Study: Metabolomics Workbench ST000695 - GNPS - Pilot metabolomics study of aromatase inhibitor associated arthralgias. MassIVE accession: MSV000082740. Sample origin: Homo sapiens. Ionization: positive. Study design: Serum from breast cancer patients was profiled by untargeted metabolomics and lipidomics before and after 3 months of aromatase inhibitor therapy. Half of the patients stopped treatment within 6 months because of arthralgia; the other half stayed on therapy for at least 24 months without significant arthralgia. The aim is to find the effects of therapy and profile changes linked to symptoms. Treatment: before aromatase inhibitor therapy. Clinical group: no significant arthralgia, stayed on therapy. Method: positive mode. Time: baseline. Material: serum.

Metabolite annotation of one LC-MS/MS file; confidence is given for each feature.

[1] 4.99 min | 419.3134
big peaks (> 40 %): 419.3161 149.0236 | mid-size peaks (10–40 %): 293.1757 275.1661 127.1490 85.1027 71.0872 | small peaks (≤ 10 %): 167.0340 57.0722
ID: The ion is C26H43O4+. Class: Benzene and substituted derivatives.
Peak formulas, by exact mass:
  127.1490 C9H19+
  149.0236 C8H5O3+
  167.0340 C8H7O4+
  275.1661 C17H23O3+
  293.1757 C17H25O4+
  419.3161 C26H43O4+ (precursor)

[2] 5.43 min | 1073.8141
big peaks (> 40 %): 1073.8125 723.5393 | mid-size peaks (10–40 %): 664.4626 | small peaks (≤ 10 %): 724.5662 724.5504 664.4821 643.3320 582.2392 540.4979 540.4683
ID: Not annotated.

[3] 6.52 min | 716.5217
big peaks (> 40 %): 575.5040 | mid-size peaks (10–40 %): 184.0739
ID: The ion is C39H75NO8P+. Class: Glycerophospholipids.
Peak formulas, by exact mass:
  184.0739 C5H15NO4P+
  575.5040 C37H67O4+

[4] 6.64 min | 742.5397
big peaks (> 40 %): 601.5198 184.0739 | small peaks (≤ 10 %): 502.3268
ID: The ion is C41H77NO8P+. Class: Glycerophospholipids.
Peak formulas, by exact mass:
  184.0739 C5H15NO4P+
  601.5198 C39H69O4+

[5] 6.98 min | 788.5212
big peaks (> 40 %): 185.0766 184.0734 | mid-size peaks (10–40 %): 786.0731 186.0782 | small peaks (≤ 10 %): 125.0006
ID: The ion is best explained as C45H75NO8P+.
Peak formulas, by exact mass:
  125.0006 C2H6O4P+
  184.0734 C5H15NO4P+

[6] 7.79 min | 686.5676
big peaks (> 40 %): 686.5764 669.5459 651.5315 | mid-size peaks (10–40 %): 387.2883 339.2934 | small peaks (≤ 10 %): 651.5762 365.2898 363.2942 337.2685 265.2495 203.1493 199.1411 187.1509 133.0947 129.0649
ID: The ion is C43H76NO5+. Class: Glycerolipids.
Peak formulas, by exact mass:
  339.2934 C24H37N+•
  387.2883 C25H39O3+
  651.5315 C43H71O4+ (H2O + NH3 lost)
  669.5459 C43H73O5+ (NH3 lost)
  686.5764 C43H76NO5+ (precursor)

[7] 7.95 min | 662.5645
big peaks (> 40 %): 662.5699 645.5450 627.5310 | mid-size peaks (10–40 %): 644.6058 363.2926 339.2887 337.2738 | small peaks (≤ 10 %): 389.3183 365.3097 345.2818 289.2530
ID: The ion is C41H76NO5+. Class: Glycerolipids.
Peak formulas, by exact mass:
  289.2530 C20H33O+
  337.2738 C21H37O3+
  339.2887 C21H39O3+
  345.2818 C23H37O2+
  627.5310 C41H71O4+ (H2O + NH3 lost)
  645.5450 C41H73O5+ (NH3 lost)
  662.5699 C41H76NO5+ (precursor)

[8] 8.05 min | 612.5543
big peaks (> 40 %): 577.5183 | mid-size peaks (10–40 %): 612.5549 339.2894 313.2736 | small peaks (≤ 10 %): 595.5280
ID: Ion C37H74NO5+, likely [M+NH4]+ of C37H70O5; structure open. Class: Glycerolipids.
Peak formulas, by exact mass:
  313.2736 C19H37O3+
  339.2894 C21H39O3+
  577.5183 C37H69O4+ (H2O + NH3 lost)
  612.5549 C37H74NO5+ (precursor)
